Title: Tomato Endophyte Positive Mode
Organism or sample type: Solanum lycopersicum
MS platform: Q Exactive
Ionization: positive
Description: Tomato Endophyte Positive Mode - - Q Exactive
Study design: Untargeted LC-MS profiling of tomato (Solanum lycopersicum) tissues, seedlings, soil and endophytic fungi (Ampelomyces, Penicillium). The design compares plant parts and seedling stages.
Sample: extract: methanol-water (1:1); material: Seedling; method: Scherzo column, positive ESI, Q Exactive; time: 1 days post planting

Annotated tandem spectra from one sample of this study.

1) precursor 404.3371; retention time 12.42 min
277.2159	24
217.1438	16	C11H21O4+ loss of C11H25NO
201.1486	78	C11H21O3+
173.1174	100	C9H17O3+
169.1588	23	C11H21O+
155.1067	29	C9H15O2+
125.0962	20	C8H13O+
109.1013	70	C8H13+
107.0855	15	C8H11+
97.1012	18	C7H13+
85.0649	22	C5H9O+
83.0856	10	C6H11+
81.0700	28	C6H9+
71.0858	11	C5H11+
-> C22H46NO5+; most likely C22H42O5 as [M+NH4]+. No structure assigned.

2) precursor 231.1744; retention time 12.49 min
231.1746	98	C16H23O+ (precursor)
213.1640	70	C16H21+ loss of H2O
171.1169	53	C13H15+ loss of C3H8O
157.1013	32	C12H13+ loss of C4H10O
147.1169	57	C11H15+ loss of C5H8O
145.1013	59	C11H13+ loss of C5H10O
143.0857	18	C11H11+ loss of C5H12O
133.1013	100	C10H13+ loss of C6H10O
131.0856	30	C10H11+ loss of C6H12O
129.0700	20	C10H9+ loss of C6H14O
119.0856	84	C9H11+ loss of C7H12O
117.0699	26	C9H9+ loss of C7H14O
105.0700	56	C8H9+ loss of C8H14O
91.0543	33	C7H7+ loss of C9H16O
-> Ion formula C16H23O+; adduct and structure open.

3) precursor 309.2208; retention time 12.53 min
309.2196	37	C22H29O+ (precursor)
277.2161	54
145.1013	40	C11H13+ loss of C11H16O
133.1012	46	C10H13+ loss of C12H16O
121.1012	100	C9H13+ loss of C13H16O
119.0856	61	C9H11+ loss of C13H18O
107.0856	50	C8H11+
105.0699	66	C8H9+
97.0648	41	C6H9O+
95.0856	53	C7H11+
95.0492	51	C6H7O+
93.0699	85	C7H9+
81.0700	60	C6H9+
79.0544	46	C6H7+
-> Ion formula C22H29O+; adduct and structure open.
Structure candidates, most likely first: CC(C=CC=C(C)C=CC1C(C)=CC(O)CC1(C)C)=CC=CC=O as [M+H-H2O]+ (19%); CC(C=CC=C(C)C=CC=CC1=C(C)C=CCC1(C)C)=CC=O as [M+H]+ (11%); 2,6,11,15-tetramethyloctadeca-2,4,6,8,10,12,14,16-octaenal, CC=CC(C)=CC=CC(C)=CC=CC=C(C)C=CC=C(C)C=O as [M+H]+ (4%); other (66%)

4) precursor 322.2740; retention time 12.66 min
304.2276	58
276.2038	93
218.1471	37
178.1221	48	C11H16NO+ loss of C9H20O
126.0996	49
125.0962	94	C8H13O+ loss of C12H23NO
108.0889	44
107.0856	87	C8H11+
98.1045	40
97.1013	100	C7H13+
93.0700	56	C7H9+
83.0857	40	C6H11+
81.0701	60	C6H9+
79.0544	61	C6H7+
-> Ion formula C20H36NO2+; adduct and structure open.

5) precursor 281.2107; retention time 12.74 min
235.1694	95	C15H23O2+ loss of C2H6O
179.1431	36	C12H19O+ loss of C5H10O2
133.1012	23	C10H13+ loss of C7H16O3
121.1013	18	C9H13+ loss of C8H16O3
119.0856	29	C9H11+ loss of C8H18O3
109.1012	15	C8H13+ loss of C9H16O3
109.0649	87	C7H9O+ loss of C10H20O2
107.0856	37	C8H11+ loss of C9H18O3
105.0700	14	C8H9+ loss of C9H20O3
95.0856	30	C7H11+ loss of C10H18O3
93.0699	30	C7H9+ loss of C10H20O3
91.0543	19	C7H7+ loss of C10H22O3
81.0701	100	C6H9+
79.0544	34	C6H7+
-> C17H29O3+; most likely C17H28O3 as [M+H]+. No structure assigned.

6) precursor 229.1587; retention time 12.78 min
229.1590	100	C16H21O+ (precursor)
211.1482	14	C16H19+ loss of H2O
201.1639	30	C15H21+ loss of CO
187.1120	16	C13H15O+ loss of C3H6
185.1327	28	C14H17+ loss of C2H4O
169.1014	11	C13H13+ loss of C3H8O
159.1171	16	C12H15+ loss of C4H6O
157.1015	15	C12H13+ loss of C4H8O
145.1013	27	C11H13+ loss of C5H8O
131.0857	24	C10H11+ loss of C6H10O
119.0857	14	C9H11+ loss of C7H10O
109.1013	36	C8H13+ loss of C8H8O
95.0855	13	C7H11+ loss of C9H10O
81.0701	13	C6H9+ loss of C10H12O
-> Ion formula C16H21O+; adduct and structure open.

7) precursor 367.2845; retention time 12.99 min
367.2857	36	C22H39O4+ (precursor)
349.2749	34	C22H37O3+ loss of H2O
321.2425	51	C20H33O3+ loss of C2H6O
275.2005	35
217.1439	66	C11H21O4+ loss of C11H18
135.0806	35	C9H11O+
125.0963	100	C8H13O+
123.1170	38	C9H15+
123.0806	42	C8H11O+
107.0857	59	C8H11+
97.1013	91	C7H13+
95.0857	35	C7H11+
83.0857	34	C6H11+
81.0701	79	C6H9+
-> Ion formula C22H39O4+; adduct and structure open.

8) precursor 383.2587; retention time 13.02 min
337.2341	45
319.2262	50	C20H31O3+ loss of C5H4
221.1541	77	C14H21O2+ loss of C11H14O
165.0912	50	C10H13O2+
121.1013	42	C9H13+
119.0856	56	C9H11+
109.1014	50	C8H13+
109.0649	49	C7H9O+
107.0857	55	C8H11+
105.0700	58	C8H9+
95.0856	64	C7H11+
93.0700	100	C7H9+
81.0701	78	C6H9+
79.0545	42	C6H7+
-> Ion formula C25H35O3+; adduct and structure open.

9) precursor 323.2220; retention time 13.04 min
277.2162	100	C18H29O2+ loss of CH2O2
277.1802	39
249.2215	26	C17H29O+ loss of C2H2O3
165.1276	26	C11H17O+ loss of C8H14O3
147.1171	28	C11H15+ loss of C8H16O4
137.0599	73	C8H9O2+ loss of C11H22O2
119.0857	25	C9H11+
109.1014	28	C8H13+
107.0856	37	C8H11+
105.0700	26	C8H9+
95.0857	49	C7H11+
93.0700	44	C7H9+
81.0701	72	C6H9+
79.0545	34	C6H7+
-> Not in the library, but it fragments like FA 18:3;O offset by +27.9949 = +CO. (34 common, 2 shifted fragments) Formula C19H30O4, [M+H]+. The link is tentative.

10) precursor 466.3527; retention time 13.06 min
466.3536	100	C27H48NO5+ (precursor)
448.3441	6	C27H46NO4+ loss of H2O
294.2425	9	C18H32NO2+ loss of C9H16O3
277.2161	6	C18H29O2+ loss of C9H19NO3
172.1335	12	C9H18NO2+
154.1228	15	C9H16NO+
125.0962	5	C8H13O+
109.1013	9	C8H13+
107.0857	6	C8H11+
97.1013	7	C7H13+
95.0856	6	C7H11+
93.0700	7	C7H9+
81.0701	9	C6H9+
79.0545	5	C6H7+
-> Best ion formula, uncertain: C27H48NO5+.

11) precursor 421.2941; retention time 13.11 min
421.2949	100	C25H41O5+ (precursor)
347.2587	5	C22H35O3+ loss of C3H6O2
329.2477	12	C22H33O2+ loss of C3H8O3
263.2005	10	C17H27O2+ loss of C8H14O3
177.1276	13	C12H17O+
149.0965	4	C10H13O+
135.0806	31	C9H11O+
123.0806	3	C8H11O+
109.0650	5	C7H9O+
107.0857	3	C8H11+
105.0701	2	C8H9+
95.0856	3	C7H11+
93.0701	3	C7H9+
81.0702	4	C6H9+
-> Ion formula C25H41O5+; adduct and structure open.

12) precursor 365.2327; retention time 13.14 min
319.2274	15	C20H31O3+ loss of CH2O2
319.1903	15	C19H27O4+ loss of C2H6O
287.1639	18	C18H23O3+ loss of C3H10O2
215.1646	40	C12H23O3+ loss of C9H10O2
173.1176	29	C9H17O3+ loss of C12H16O2
149.0600	100	C9H9O2+
137.0963	42	C9H13O+
135.0805	18	C9H11O+
119.0857	26	C9H11+
109.1013	56	C8H13+
109.0650	16	C7H9O+
95.0857	20	C7H11+
93.0701	22	C7H9+
91.0543	17	C7H7+
-> Ion formula C21H33O5+; adduct and structure open.

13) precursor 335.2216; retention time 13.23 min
335.2213	33	C20H31O4+ (precursor)
289.1797	100	C18H25O3+ loss of C2H6O
271.1693	31	C18H23O2+ loss of C2H8O2
159.0808	59	C11H11O+ loss of C9H20O3
135.0806	24	C9H11O+
121.0650	96	C8H9O+
119.0857	22	C9H11+
107.0856	26	C8H11+
97.1013	22	C7H13+
95.0856	27	C7H11+
93.0700	29	C7H9+
91.0543	29	C7H7+
81.0701	39	C6H9+
79.0545	28	C6H7+
-> Ion formula C20H31O4+; adduct and structure open.

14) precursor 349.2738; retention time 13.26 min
349.2746	100	C22H37O3+ (precursor)
293.2108	15
179.1432	52	C12H19O+ loss of C10H18O2
145.1014	9	C11H13+
133.1013	11	C10H13+
123.0805	38	C8H11O+
121.1013	15	C9H13+
119.0857	16	C9H11+
109.0650	11
107.0857	12	C8H11+
105.0700	14	C8H9+
95.0857	11	C7H11+
93.0700	12	C7H9+
81.0701	14	C6H9+
-> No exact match. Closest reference: FA 18:4 ethyl ester ([M+H]+ 305.2475), shifted by +44.0262 (+C2H4O). 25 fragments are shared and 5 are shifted. So [M+H]+ of C22H36O3. Treat the relationship as a lead only.

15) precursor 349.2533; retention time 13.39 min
349.2540	58	C25H33O+ (precursor)
157.1015	52	C12H13+ loss of C13H20O
145.1014	71	C11H13+
133.1013	58	C10H13+
131.0857	56	C10H11+
121.1013	97	C9H13+
119.0857	100	C9H11+
109.1013	47	C8H13+
107.0856	66	C8H11+
105.0700	87	C8H9+
95.0856	57	C7H11+
93.0700	77	C7H9+
91.0543	39	C7H7+
81.0701	43	C6H9+
-> Ion formula C25H33O+; adduct and structure open.
Structure candidates, most likely first: CC(C=O)=CC=CC=C(C)C=CC=C(C)C=CC1C(C)=CC(O)CC1(C)C as [M+H-H2O]+ (9%); CC(C=O)=CC=CC=C(C)C=CC=C(C)C=CC1C(C)=CC=CC1(C)C as [M+H]+ (in silico) (4%); CC(C)=CC=CC(C)=CC=CC(C)=CC=CC=C(C)C=CC=C(C)C=O as [M+H]+ (in silico) (3%); other (84%)

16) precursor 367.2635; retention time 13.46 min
161.0963	52	C11H13O+
159.1171	42	C12H15+
157.1014	49	C12H13+
145.1013	72	C11H13+
133.1013	67	C10H13+
131.0857	64	C10H11+
121.1012	54	C9H13+
119.0857	100	C9H11+
109.1013	42	C8H13+
107.0856	57	C8H11+
105.0700	70	C8H9+
95.0856	49	C7H11+
93.0700	69	C7H9+
81.0701	45	C6H9+
-> Ion formula C25H35O2+; adduct and structure open.
Structure candidates, most likely first: CC(C=O)=CC=CC=C(C)C=CC=C(C)C=CC1C(C)=CC(O)CC1(C)C as [M+H]+ (19%); CC(C=O)=CC=CC=C(C)C=CC=C(C)C=CC1(O)C(C)(C)CCCC1(C)O as [M+H-H2O]+ (8%); other (73%)

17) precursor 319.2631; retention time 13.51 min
319.2636	33	C21H35O2+ (precursor)
277.2161	100	C18H29O2+ loss of C3H6
273.1848	35
149.1327	39	C11H17+ loss of C10H18O2
135.1169	59	C10H15+ loss of C11H20O2
135.0805	29	C9H11O+ loss of C12H24O
121.1013	48	C9H13+ loss of C12H22O2
107.0856	55	C8H11+
107.0492	27	C7H7O+
95.0856	40	C7H11+
93.0700	69	C7H9+
91.0543	26	C7H7+
81.0701	42	C6H9+
79.0545	42	C6H7+
-> Ion formula C21H35O2+; adduct and structure open.

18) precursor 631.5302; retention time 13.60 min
517.4242	31	C33H57O4+ loss of C7H14O
417.3732	100	C28H49O2+
221.1539	40	C14H21O2+
145.1012	43	C11H13+
133.1013	37	C10H13+
125.0960	35	C8H13O+
121.1013	45	C9H13+
119.0857	58	C9H11+
109.1013	39	C8H13+
107.0857	56	C8H11+
105.0700	44	C8H9+
95.0856	43	C7H11+
93.0700	55	C7H9+
81.0701	54	C6H9+
-> Best ion formula, uncertain: C40H71O5+.
Structure candidates for C40H70O5 [M+H]+, most likely first: CC(C=CCC(C)CCCCC(C)CCCC(C=CC12OC1(C)CC(O)CC2(C)C)CO)C=CC1C(C)(C)CC(O)CC1(C)O (40%); other (60%)

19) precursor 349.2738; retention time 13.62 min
349.2746	100	C22H37O3+ (precursor)
303.2316	8	C20H31O2+ loss of C2H6O
293.2112	6
179.1433	80	C12H19O+ loss of C10H18O2
137.0963	6	C9H13O+
123.0805	31	C8H11O+
121.1013	5	C9H13+
119.0857	6	C9H11+
109.1013	6	C8H13+
109.0650	12	C7H9O+
107.0857	5	C8H11+
95.0856	13	C7H11+
93.0700	6	C7H9+
81.0702	9	C6H9+
-> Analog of FA 18:3 ethyl ester; mass difference +42.0106, +C2H2O. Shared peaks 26, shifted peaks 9. So [M+H]+ of C22H36O3. The link is tentative.

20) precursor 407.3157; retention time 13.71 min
375.2900	100	C24H39O3+ loss of CH4O
361.2742	11	C23H37O3+ loss of C2H6O
329.2478	6	C22H33O2+ loss of C3H10O2
191.1431	6	C13H19O+
177.1276	21	C12H17O+
165.0913	7	C10H13O2+
135.0806	33	C9H11O+
123.0806	6	C8H11O+
121.1013	8	C9H13+
109.0649	8	C7H9O+
107.0856	14	C8H11+
95.0856	7	C7H11+
93.0700	11	C7H9+
81.0701	10	C6H9+
-> Ion formula C25H43O4+; adduct and structure open.

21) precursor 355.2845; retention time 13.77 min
355.2827	48	C21H39O4+ (precursor)
309.2420	23	C19H33O3+ loss of C2H6O
277.2161	100	C18H29O2+ loss of C3H10O2
139.1119	25	C9H15O+
137.0963	29	C9H13O+
135.1169	22	C10H15+
121.1012	25	C9H13+
119.0857	26	C9H11+
109.1013	40	C8H13+
107.0856	29	C8H11+
95.0856	45	C7H11+
93.0700	43	C7H9+
81.0701	45	C6H9+
79.0545	25	C6H7+
-> C21H39O4+; most likely C21H38O4 as [M+H]+. No structure assigned. Likely class: Fatty Acyls.

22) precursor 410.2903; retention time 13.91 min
410.2906	77	C23H40NO5+ (precursor)
364.2857	76	C22H38NO3+ loss of CH2O2
336.2534	87	C20H34NO3+ loss of C3H6O2
318.2426	28	C20H32NO2+ loss of C3H8O3
277.2161	100	C18H29O2+ loss of C5H11NO3
109.1013	29	C8H13+
107.0856	32	C8H11+
97.1012	26	C7H13+
95.0856	26	C7H11+
95.0492	24	C6H7O+
93.0700	34	C7H9+
88.0394	29	C3H6NO2+
81.0701	43	C6H9+
79.0544	27	C6H7+
-> Best ion formula, uncertain: C23H40NO5+.

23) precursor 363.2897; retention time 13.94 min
363.2899	100	C23H39O3+ (precursor)
331.2630	7	C22H35O2+ loss of CH4O
307.2261	3
193.1590	4
179.1432	94	C12H19O+ loss of C11H20O2
123.0805	26	C8H11O+
121.1013	3
119.0856	4
109.0649	12	C7H9O+
107.0855	4
95.0856	6	C7H11+
93.0699	3
81.0701	8	C6H9+
71.0858	3
-> Ion formula C23H39O3+; adduct and structure open. Likely class: Fatty Acyls.

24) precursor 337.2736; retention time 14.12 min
337.2736	69	C21H37O3+ (precursor)
291.2312	100
277.2162	91	C18H29O2+ loss of C3H8O
121.1013	35	C9H13+
109.1014	52	C8H13+
107.0856	53	C8H11+
105.0699	30	C8H9+
95.0856	94	C7H11+
95.0492	40	C6H7O+
93.0700	57	C7H9+
91.0544	27	C7H7+
81.0701	74	C6H9+
81.0337	30	C5H5O+
79.0545	45	C6H7+
-> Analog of FA 18:3;O; mass difference +42.0470, +C3H6. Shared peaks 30, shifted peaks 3. So [M+H]+ of C21H36O3. The link is tentative.

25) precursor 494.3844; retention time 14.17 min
494.3843	100	C29H52NO5+ (precursor)
277.2160	7	C18H29O2+
200.1648	13	C11H22NO2+
165.1278	5	C11H17O+
154.1228	18	C9H16NO+
125.0962	6	C8H13O+
109.1013	12	C8H13+
107.0856	6	C8H11+
97.1013	7	C7H13+
95.0856	6	C7H11+
93.0700	7	C7H9+
91.0543	5	C7H7+
81.0701	8	C6H9+
79.0545	6	C6H7+
-> Best ion formula, uncertain: C29H52NO5+.

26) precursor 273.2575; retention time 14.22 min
273.2576	100	C20H33+ (precursor)
217.1956	27	C16H25+ loss of C4H8
189.1639	21	C14H21+ loss of C6H12
163.1483	27	C12H19+ loss of C8H14
161.1327	29	C12H17+ loss of C8H16
149.1327	45	C11H17+ loss of C9H16
135.1169	31	C10H15+ loss of C10H18
123.1169	33	C9H15+ loss of C11H18
121.1013	40	C9H13+ loss of C11H20
109.1013	48	C8H13+ loss of C12H20
107.0856	35	C8H11+ loss of C12H22
95.0856	54	C7H11+ loss of C13H22
93.0700	26	C7H9+ loss of C13H24
81.0701	47	C6H9+ loss of C14H24
-> Ion formula C20H33+; adduct and structure open.

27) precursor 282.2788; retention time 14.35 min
282.2787	100	C18H36NO+ (precursor)
265.2524	31	C18H33O+ loss of NH3
247.2420	37	C18H31+ loss of H2O + NH3
149.1325	20	C11H17+ loss of C7H19NO
135.1168	28	C10H15+ loss of C8H21NO
121.1012	29	C9H13+ loss of C9H23NO
114.0914	20	C6H12NO+ loss of C12H24
111.1169	22	C8H15+ loss of C10H21NO
100.0757	19	C5H10NO+ loss of C13H26
97.1012	50	C7H13+ loss of C11H23NO
95.0855	32	C7H11+ loss of C11H25NO
83.0856	56	C6H11+ loss of C12H25NO
81.0700	30	C6H9+
71.0858	19	C5H11+
-> Ion formula C18H36NO+; adduct and structure open. Likely class: Fatty Acyls. Possibly formed in the source.

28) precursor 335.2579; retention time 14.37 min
335.2592	100	C21H35O3+ (precursor)
289.2152	25
279.1963	10
165.1278	26	C11H17O+ loss of C10H18O2
133.1017	11	C10H13+
121.1015	10	C9H13+
119.0859	13	C9H11+
109.1017	12	C8H13+
109.0649	41	C7H9O+
107.0859	13	C8H11+
105.0702	11	C8H9+
95.0856	27	C7H11+
93.0699	17	C7H9+
81.0701	29	C6H9+
-> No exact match. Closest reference: FA 18:3 methyl ester ([M+H]+ 293.2475), shifted by +42.0106 (+C2H2O). 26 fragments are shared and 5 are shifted. Ion C21H35O3+, neutral C21H34O3. Treat the relationship as a lead only.

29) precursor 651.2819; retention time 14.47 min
633.2715	67	C37H37N4O6+ loss of H2O
601.2462	13	C36H33N4O5+ loss of CH6O2
573.2507	100	C35H33N4O4+ loss of C2H6O3
545.2211	7
499.2114	7
487.2131	17
457.2010	4
444.1937	5
429.2070	4
-> C37H39N4O7+; most likely C37H38N4O7 as [M+H]+. No structure assigned.

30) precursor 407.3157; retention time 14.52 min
375.2898	100	C24H39O3+ loss of CH4O
361.2740	8	C23H37O3+ loss of C2H6O
191.1431	5	C13H19O+
177.1275	18	C12H17O+
165.0911	6	C10H13O2+
135.0805	29	C9H11O+
123.0804	5	C8H11O+
121.1012	6	C9H13+
109.0648	7	C7H9O+
107.0855	11	C8H11+
101.0961	5	C6H13O+
95.0855	6	C7H11+
93.0699	9	C7H9+
81.0701	8	C6H9+
-> Ion formula C25H43O4+; adduct and structure open.

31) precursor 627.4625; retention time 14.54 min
609.4548	46	C39H61O5+ loss of H2O
335.2578	64	C21H35O3+
275.2000	58	C18H27O2+
219.1745	100	C15H23O+
149.0962	30	C10H13O+
121.1013	31	C9H13+
119.0856	43	C9H11+
107.0857	39	C8H11+
105.0700	44	C8H9+
95.0856	37	C7H11+
93.0700	51	C7H9+
91.0542	38	C7H7+
81.0701	62	C6H9+
79.0544	53	C6H7+
-> Best ion formula, uncertain: C39H63O6+.

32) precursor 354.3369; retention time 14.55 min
354.3349	24	C22H44NO2+ (precursor)
319.2980	44
301.2877	26
123.1168	25	C9H15+
121.1014	20	C9H13+
111.1169	48	C8H15+
109.1013	43	C8H13+
107.0857	21	C8H11+
103.0754	45	C5H11O2+
97.1013	100	C7H13+
95.0856	86	C7H11+
83.0857	89	C6H11+
81.0701	70	C6H9+
71.0859	33	C5H11+
-> Ion formula C22H44NO2+; adduct and structure open.

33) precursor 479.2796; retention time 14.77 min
479.2793	100	C30H39O5+ (precursor)
433.2734	24	C29H37O3+ loss of CH2O2
312.2079	25	C21H28O2+•
286.1912	15
183.1170	10	C14H15+
157.1015	12	C12H13+
151.0757	12	C9H11O2+
147.0807	12	C10H11O+
145.1012	14	C11H13+
143.0859	10	C11H11+
135.0806	13	C9H11O+
119.0857	12	C9H11+
109.0649	34	C7H9O+
105.0701	16	C8H9+
-> Ion formula C30H39O5+; adduct and structure open.
